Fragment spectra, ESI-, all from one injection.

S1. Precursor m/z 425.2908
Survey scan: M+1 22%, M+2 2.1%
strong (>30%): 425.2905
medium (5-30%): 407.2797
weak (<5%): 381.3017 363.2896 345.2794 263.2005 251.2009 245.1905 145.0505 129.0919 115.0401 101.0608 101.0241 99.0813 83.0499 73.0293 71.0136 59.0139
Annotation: Fragments: 407.2797 C24H39O5-, 381.3017 C23H41O4-, 363.2896 C23H39O3-, 115.0401 C5H7O3-, 71.0136 C3H3O2-, 59.0139 C2H3O2-. C24H41O6-; most likely C24H42O6 as [M-H]-. No structure assigned. Confidence 0.96. tR 782 s. CE 30.

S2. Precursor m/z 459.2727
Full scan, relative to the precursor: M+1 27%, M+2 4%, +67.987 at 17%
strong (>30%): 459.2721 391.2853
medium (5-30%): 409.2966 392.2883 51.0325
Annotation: Ion formula C25H40NaO6-; adduct and structure open. Another ion of the same compound would help confirm this. Confidence 0.96. tR 780 s. CE 30.

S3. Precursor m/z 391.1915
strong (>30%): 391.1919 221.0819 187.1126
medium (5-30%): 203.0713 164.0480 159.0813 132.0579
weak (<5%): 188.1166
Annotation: Fragment formulas: 221.0819 C12H13O4-, 203.0713 C12H11O3-, 187.1126 C13H15O-. Ion formula C25H27O4-; adduct and structure open. Confidence 0.98. tR 782 s. CE 30.

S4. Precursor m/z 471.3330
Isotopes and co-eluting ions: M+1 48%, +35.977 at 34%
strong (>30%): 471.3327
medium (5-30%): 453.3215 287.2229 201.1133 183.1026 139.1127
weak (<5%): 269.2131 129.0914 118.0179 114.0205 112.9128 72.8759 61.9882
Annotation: Assigned ions: 287.2229 C16H31O4-, 201.1133 C10H17O4-, 139.1127 C9H15O-. Ion formula C26H47O7-; adduct and structure open. Class: Fatty Acyls. Confidence 0.99. tR 788 s. CE 30.

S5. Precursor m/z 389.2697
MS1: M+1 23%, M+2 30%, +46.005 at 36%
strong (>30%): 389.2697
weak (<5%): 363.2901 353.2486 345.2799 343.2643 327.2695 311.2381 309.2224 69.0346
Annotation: Fragments: 345.2799 C23H37O2-, 343.2643 C23H35O2-, 327.2695 C23H35O-. Ion formula C24H37O4-; adduct and structure open. Confidence 1.00. tR 787 s. CE 30.

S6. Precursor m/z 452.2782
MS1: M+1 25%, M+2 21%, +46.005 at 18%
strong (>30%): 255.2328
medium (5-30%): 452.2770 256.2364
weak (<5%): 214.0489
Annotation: Lipid: LPE 16:0 (C21H44NO7P, [M-H]-). Branching and the place of the chain on the backbone are not determined. tR 791 s. CE 30.

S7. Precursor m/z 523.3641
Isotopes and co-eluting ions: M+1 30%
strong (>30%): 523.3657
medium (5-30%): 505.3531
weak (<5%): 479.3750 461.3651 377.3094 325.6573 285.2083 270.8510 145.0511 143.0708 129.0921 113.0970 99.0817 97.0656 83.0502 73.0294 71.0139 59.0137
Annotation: Main product ions: 505.3531 C30H49O6-, 479.3750 C29H51O5-, 83.0502 C5H7O-, 59.0137 C2H3O2-. Ion formula probably C30H51O7-. Confidence 0.83. tR 782 s. CE 30.

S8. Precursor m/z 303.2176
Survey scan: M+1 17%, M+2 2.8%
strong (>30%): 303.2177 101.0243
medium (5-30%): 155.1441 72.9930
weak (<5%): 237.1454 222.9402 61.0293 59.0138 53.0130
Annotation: Fragments: 155.1441 C10H19O-, 101.0243 C4H5O3-, 72.9930 C2HO3-. C16H31O5-; most likely C16H32O5 as [M-H]-. No structure assigned. Class: Carboxylic acids and derivatives. Confidence 0.99. tR 810 s. CE 30.
Possible structures for C16H32O5 [M-H]- (probability): 2-[2-(2-decoxyethoxy)ethoxy]acetic acid, CCCCCCCCCCOCCOCCOCC(=O)O (in silico) 0.19; 2-(1-decoxy-3-methoxypropan-2-yl)oxyacetic acid, CCCCCCCCCCOCC(COC)OCC(=O)O 0.03; CCCCCC(CCC)COCCOCCOCC(=O)O (in silico) 0.03; not listed 0.75

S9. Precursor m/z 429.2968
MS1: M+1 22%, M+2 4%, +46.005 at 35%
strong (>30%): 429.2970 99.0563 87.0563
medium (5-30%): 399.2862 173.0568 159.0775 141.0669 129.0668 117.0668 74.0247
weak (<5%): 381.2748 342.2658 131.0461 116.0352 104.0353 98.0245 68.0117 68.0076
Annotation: Peaks explained: 99.0563 C4H7N2O-, 87.0563 C3H7N2O-. C22H41N2O6-; most likely C22H42N2O6 as [M-H]-. No structure assigned. Class: Carboxylic acids and derivatives. Confidence 0.99. tR 802 s. CE 30.
Possible structures for C22H42N2O6 [M-H]- (probability): N-3-hydroxy-13-methyl-hexadecanoyl glycyl-serine, CC(C)CCCCCCCCCCCC(O)CC(=O)NCC(=O)NC(CO)C(=O)O 0.24; CCCCCCCCCCCCCCC(O)CC(=O)NCC(=O)NC(CO)C(=O)O (in silico) 0.08; not listed 0.68

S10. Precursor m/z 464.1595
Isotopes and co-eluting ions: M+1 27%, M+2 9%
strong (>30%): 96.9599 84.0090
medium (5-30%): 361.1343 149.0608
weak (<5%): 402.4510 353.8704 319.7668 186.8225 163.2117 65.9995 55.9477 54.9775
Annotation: Peaks explained: 96.9599 HO4S-, 84.0090 C3H2NO2-. C19H30NO10S- fits the precursor and fragments; [M-H]- of C19H31NO10S. Structure not assigned. tR 794 s. CE 30.

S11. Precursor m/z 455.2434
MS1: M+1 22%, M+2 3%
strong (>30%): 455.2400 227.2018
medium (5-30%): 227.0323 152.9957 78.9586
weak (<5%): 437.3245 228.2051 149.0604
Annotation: Fragments: 227.2018 C14H27O2-, 227.0323 C6H12O7P-, 152.9957 C3H6O5P-, 78.9586 O3P-. Fragments are those of a lysophosphatidylglycerol. Mass fits LPG 14:0, C20H41O9P, as [M-H]-. The spectrum gives chain length, not branching or attachment site. tR 784 s. CE 30.

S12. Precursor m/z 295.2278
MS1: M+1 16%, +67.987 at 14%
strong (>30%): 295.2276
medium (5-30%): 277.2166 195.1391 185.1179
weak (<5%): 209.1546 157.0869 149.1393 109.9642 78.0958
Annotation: Fragments: 277.2166 C18H29O2-, 195.1391 C12H19O2-, 185.1179 C10H17O3-. Ion formula C18H31O3-; adduct and structure open. Class: Fatty Acyls. Confidence 1.00. tR 797 s. CE 30.

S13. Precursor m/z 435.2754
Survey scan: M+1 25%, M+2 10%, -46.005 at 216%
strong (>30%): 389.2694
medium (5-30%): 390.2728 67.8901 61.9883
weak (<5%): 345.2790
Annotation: Ion formula C25H39O6-; adduct and structure open. Confidence 1.00. tR 788 s. CE 30.

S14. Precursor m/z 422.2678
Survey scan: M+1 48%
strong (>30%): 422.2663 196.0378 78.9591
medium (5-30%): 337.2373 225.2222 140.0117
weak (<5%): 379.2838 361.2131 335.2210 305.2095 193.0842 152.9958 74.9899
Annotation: Ion formula C20H41NO6P-; adduct and structure open. Confidence 1.00. tR 785 s. CE 30.

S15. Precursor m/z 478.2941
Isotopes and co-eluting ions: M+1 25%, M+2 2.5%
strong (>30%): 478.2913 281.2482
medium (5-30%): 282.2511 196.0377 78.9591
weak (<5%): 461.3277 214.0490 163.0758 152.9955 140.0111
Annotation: Main product ions: 281.2482 C18H33O2-, 196.0377 C5H11NO5P-, 163.0758 C10H11O2-, 78.9591 O3P-. [M-H]- of LPE 18:1, C23H46NO7P (rule-based lipid annotation). tR 807 s. CE 30.

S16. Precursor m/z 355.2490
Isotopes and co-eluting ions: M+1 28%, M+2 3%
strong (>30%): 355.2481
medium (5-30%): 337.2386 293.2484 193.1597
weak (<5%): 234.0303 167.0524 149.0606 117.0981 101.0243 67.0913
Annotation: Ion formula C20H35O5-; adduct and structure open. Confidence 0.98. tR 779 s. CE 30.
Possible structures for C20H36O5 [M-H]- (probability): CC(CCC1(C)C(C)CCC2(C)C1CC(O)C(O)C2(C)O)CC(=O)O 0.20; not listed 0.80

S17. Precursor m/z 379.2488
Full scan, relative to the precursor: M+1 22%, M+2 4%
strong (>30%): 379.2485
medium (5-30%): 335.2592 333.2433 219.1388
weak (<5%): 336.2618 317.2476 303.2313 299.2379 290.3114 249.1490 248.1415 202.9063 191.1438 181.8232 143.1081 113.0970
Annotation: Main product ions: 335.2592 C21H35O3-, 333.2433 C21H33O3-, 219.1388 C14H19O2-. Ion formula C22H35O5-; adduct and structure open. Class: Fatty Acyls. Confidence 1.00. tR 808 s. CE 30.

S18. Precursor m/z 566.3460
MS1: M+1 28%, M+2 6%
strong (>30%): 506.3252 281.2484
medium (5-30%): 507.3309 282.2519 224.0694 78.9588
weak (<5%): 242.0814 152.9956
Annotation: Peaks explained: 506.3252 C25H49NO7P-, 281.2484 C18H33O2-, 224.0694 C7H15NO5P-, 78.9588 O3P-. Level 3: LPC 18:1 | C26H52NO7P | [M+HCOO]-. tR 809 s. CE 30.

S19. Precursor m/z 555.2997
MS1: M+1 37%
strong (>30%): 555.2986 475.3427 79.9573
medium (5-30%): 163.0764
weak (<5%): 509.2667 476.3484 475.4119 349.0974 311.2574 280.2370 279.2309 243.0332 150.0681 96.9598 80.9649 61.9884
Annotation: Fragment formulas: 475.3427 C29H47O5-, 243.0332 C10H11O5S-, 163.0764 C10H11O2-, 96.9598 HO4S-. C29H47O8S-; most likely C29H48O8S as [M-H]-. No structure assigned. Confidence 1.00. tR 785 s. CE 30.

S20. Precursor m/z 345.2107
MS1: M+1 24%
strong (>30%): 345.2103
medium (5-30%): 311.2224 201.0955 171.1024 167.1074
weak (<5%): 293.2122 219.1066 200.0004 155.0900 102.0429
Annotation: C18H33O4S-; most likely C18H34O4S as [M-H]-. No structure assigned. Class: Fatty Acyls. Confidence 0.98. tR 778 s. CE 30.
Possible structures for C18H34O4S [M-H]- (probability): CCCCCC=CC(O)C(S)C(O)CCCCCCCC(=O)O (in silico) 0.11; not listed 0.89

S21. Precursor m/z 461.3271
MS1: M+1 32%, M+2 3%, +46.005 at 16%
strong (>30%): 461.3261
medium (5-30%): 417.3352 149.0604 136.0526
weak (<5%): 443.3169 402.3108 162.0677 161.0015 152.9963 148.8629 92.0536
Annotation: Peaks explained: 443.3169 C28H43O4-, 417.3352 C27H45O3-, 149.0604 C9H9O2-. C28H45O5-; most likely C28H46O5 as [M-H]-. No structure assigned. Class: Prenol lipids. Confidence 0.96. tR 809 s. CE 30.

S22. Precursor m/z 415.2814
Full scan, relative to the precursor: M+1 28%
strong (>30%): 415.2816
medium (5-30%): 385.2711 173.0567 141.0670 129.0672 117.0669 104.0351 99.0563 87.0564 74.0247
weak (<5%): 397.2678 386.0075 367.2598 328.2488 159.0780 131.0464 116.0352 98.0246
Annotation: Fragment formulas: 173.0567 C6H9N2O4-, 99.0563 C4H7N2O-, 87.0564 C3H7N2O-, 74.0247 C2H4NO2-. C21H39N2O6-; most likely C21H40N2O6 as [M-H]-. No structure assigned. Class: Carboxylic acids and derivatives. Confidence 0.99. tR 787 s. CE 30.
Possible structures for C21H40N2O6 [M-H]- (probability): CCCCCCCCCCCCCC(O)CC(=O)NCC(=O)NC(CO)C(=O)O (in silico) 0.15; CC(C)CCCCCCCCCCC(O)CC(=O)NCC(=O)NC(CO)C(=O)O (in silico) 0.03; not listed 0.82

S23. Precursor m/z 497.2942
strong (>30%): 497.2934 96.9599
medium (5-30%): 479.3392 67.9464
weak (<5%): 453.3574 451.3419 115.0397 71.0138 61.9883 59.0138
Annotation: C27H45O6S-; most likely C27H46O6S as [M-H]-. No structure assigned. Confidence 0.95. tR 781 s. CE 30.
Possible structures for C27H46O6S [M-H]- (probability): CC(C)CCCC(CO)C1CCC2C3CC=C4C(O)C(OS(=O)(=O)O)CCC4(C)C3CCC12C 0.07; CC(C)CCCC(COS(=O)(=O)O)C1CCC2C3CC=C4C(O)C(O)CCC4(C)C3CCC12C 0.07; CC(C)C(CCC(C)C1CCC2C3C(O)CC4CC(=O)CCC4(C)C3CCC12C)OS(=O)(=O)O (in silico) 0.03; not listed 0.83

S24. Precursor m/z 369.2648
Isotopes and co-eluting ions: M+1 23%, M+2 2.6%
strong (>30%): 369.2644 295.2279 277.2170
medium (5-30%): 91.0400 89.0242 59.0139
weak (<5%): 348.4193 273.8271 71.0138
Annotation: Peaks explained: 295.2279 C18H31O3-, 277.2170 C18H29O2-, 91.0400 C3H7O3-, 59.0139 C2H3O2-. Ion formula C21H37O5-; adduct and structure open. Confidence 1.00. tR 783 s. CE 30.

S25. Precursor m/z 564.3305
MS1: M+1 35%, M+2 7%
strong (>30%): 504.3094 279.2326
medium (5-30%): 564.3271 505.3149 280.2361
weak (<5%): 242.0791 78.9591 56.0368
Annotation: Fragments: 504.3094 C25H47NO7P-, 279.2326 C18H31O2-. Level 3: LPC 18:2 | C26H50NO7P | [M+HCOO]-. Double-bond position and branching are not determined. tR 779 s. CE 30.

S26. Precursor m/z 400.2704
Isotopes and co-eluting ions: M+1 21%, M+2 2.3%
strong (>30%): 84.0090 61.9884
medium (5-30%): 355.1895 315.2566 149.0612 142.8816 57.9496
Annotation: Main product ions: 149.0612 C9H9O2-, 84.0090 C3H2NO2-. Ion formula C21H38NO6-; adduct and structure open. Confidence 0.96. tR 778 s. CE 30.

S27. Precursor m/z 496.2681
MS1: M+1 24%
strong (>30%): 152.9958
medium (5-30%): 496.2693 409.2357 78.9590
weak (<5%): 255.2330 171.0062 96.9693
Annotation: Diagnostic: 152.9958 glycerophosphate minus water, 78.9590 metaphosphate. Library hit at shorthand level: LPS 16:0 | C22H44NO9P | [M-H]-. tR 801 s. CE 30.

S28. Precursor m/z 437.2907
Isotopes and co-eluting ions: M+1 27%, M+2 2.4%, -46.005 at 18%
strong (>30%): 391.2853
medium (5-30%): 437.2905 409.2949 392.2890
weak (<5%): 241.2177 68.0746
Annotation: Ion formula C25H41O6-; adduct and structure open. Confidence 1.00. tR 783 s. CE 30.

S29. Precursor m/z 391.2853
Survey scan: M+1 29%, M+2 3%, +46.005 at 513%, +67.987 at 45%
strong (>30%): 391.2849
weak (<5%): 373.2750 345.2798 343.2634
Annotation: Ion formula C24H39O4-; adduct and structure open. Confidence 1.00. tR 780 s. CE 30.

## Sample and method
Instrument: Thermo Scientific Q Exactive Plus
